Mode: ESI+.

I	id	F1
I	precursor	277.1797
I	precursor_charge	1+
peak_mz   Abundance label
81.0710   11        C6H9+
83.0868   4
90.9778   5
95.0867   12        C7H11+
107.0865  5         C8H11+
109.1024  5         C8H13+
119.0865  3
123.1186  4
133.1023  4         C10H13+
135.1176  4
147.0441  71        C9H7O2+
148.0490  12
149.0234  84        C8H5O3+
165.0547  100       C9H9O3+
166.0604  13
203.1069  24        C13H15O2+ (loss of C4H10O)
204.1125  4
213.9247  6
219.0587  4
221.1173  68        C13H17O3+ (loss of C4H8)
222.1235  4
233.1360  4
235.1722  5
241.1976  4
249.2243  5
259.1719  5
259.2094  5
277.1805  32        precursor
ID: Ion C17H25O3+, likely [M+H]+ of C17H24O3; structure open. Confidence 0.96. tR 5.1 min.
Candidates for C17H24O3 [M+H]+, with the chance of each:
- 3,5-Di-tert-butyl-4-hydroxycinnamic acid, (E)-, CC(C)(C)c1cc(C=CC(=O)O)cc(C(C)(C)C)c1O: 0.48
- butyl 3-(4-butoxyphenyl)prop-2-enoate, CCCCOC(=O)C=Cc1ccc(OCCCC)cc1: 0.03
- something else: 0.49

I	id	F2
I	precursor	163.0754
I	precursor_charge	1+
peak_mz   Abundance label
105.0339  100       C7H5O+ (loss of C3H6O)
106.0372  9
107.0606  3
113.9640  12
131.9742  7
148.0866  4
163.0753  30        precursor
ID: Composition C10H11O2+; not identified further. Possibly formed in the source. Confidence 0.99. tR 5.3 min.

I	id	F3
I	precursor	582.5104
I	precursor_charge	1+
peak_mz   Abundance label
81.0705   14        C6H9+
83.0861   14        C6H11+
85.1018   3
93.0704   6         C7H9+
95.0860   13        C7H11+
97.1016   10        C7H13+
107.0859  5         C8H11+
109.1015  7         C8H13+
111.0808  8         C7H11O+
111.1170  4
121.1014  18        C9H13+
123.1170  6         C9H15+
135.1169  12        C10H15+
137.1326  4
149.1325  5         C11H17+
219.2108  9         C16H27+
237.2207  7
283.2314  3
297.2785  35
311.2578  100
312.2610  18
339.2952  3
547.4714  10
548.4744  4
ID: diacylglycerol; DG 16:1_16:1; C35H64O5; [M+NH4]+. tR 5.8 min.

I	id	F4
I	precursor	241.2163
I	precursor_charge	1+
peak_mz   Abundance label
81.0705   30        C6H9+
83.0862   100       C6H11+
85.1017   27        C6H13+
93.0712   19        C7H9+
95.0861   45        C7H11+
97.0659   12        C6H9O+
97.1016   83        C7H13+
107.0870  20
109.1014  31        C8H13+
111.0817  17        C7H11O+
111.1171  43        C8H15+
113.9652  15
121.1027  18        C9H13+
123.1183  14        C9H15+
125.0978  18
125.1327  24        C9H17+
131.9760  17
135.1172  29
139.1133  19        C9H15O+
149.1326  21
153.1295  18
163.1498  11        C12H19+ (loss of C3H10O2)
205.1952  35        C15H25+ (loss of 2 H2O)
208.8838  23
223.2057  34        C15H27O+ (loss of H2O)
231.8992  28
236.8784  23
241.2198  46        precursor
ID: Ion C15H29O2+, likely [M+H]+ of C15H28O2; structure open. Confidence 0.96. tR 5.5 min.

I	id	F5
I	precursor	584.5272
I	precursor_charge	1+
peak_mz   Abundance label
81.0704   12        C6H9+
83.0860   14        C6H11+
85.1025   10        C6H13+
95.0860   19        C7H11+
97.1026   8
107.0869  3
109.1014  12        C8H13+
111.0815  3
111.1180  3
121.1026  9         C9H13+
123.1183  8         C9H15+
135.1179  6         C10H15+
217.1984  6
253.2194  3
269.2509  4
281.2503  3
285.2449  3
297.2785  100
298.2818  20
311.2585  31        C19H35O3+
312.2667  7
313.2737  58
314.2763  16
549.4875  16
550.5010  6
ID: Head-group and chain ions give diacylglycerol: DG 16:0_16:1, C35H66O5, [M+NH4]+. Chain lengths come from the fragments; sn-positions and double-bond positions are open. tR 6.9 min.

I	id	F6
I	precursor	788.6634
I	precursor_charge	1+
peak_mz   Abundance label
75.0447   38        C3H7O2+
81.0713   33
83.0869   27
85.0771   10
85.1024   8         C6H13+
87.0450   7         C4H7O2+
95.0859   48        C7H11+
97.1027   30
109.1016  40        C8H13+
111.1180  12        C8H15+
113.0610  21        C6H9O2+
117.0915  7         C6H13O2+
123.1182  21        C9H15+
129.0561  23        C6H9O3+
131.0720  33
265.1104  9
311.2638  29
339.2946  33        C24H37N+•
341.3055  100       C21H41O3+
342.3136  25
397.3348  7
406.3333  8         C25H44NO3+
415.3459  10        C27H45NO2+•
471.3102  7
471.3761  23
605.5618  7
707.0181  8
707.5964  8
ID: Composition C45H90NO9+; not identified further. Confidence 0.93. tR 5.9 min.

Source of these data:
Species: Homo sapiens
Mass spectrometer: Q Exactive
Preparation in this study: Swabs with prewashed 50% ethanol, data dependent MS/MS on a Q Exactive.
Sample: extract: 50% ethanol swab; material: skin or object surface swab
Project: MS Group 4 Person 4.1 through 4.4
Repository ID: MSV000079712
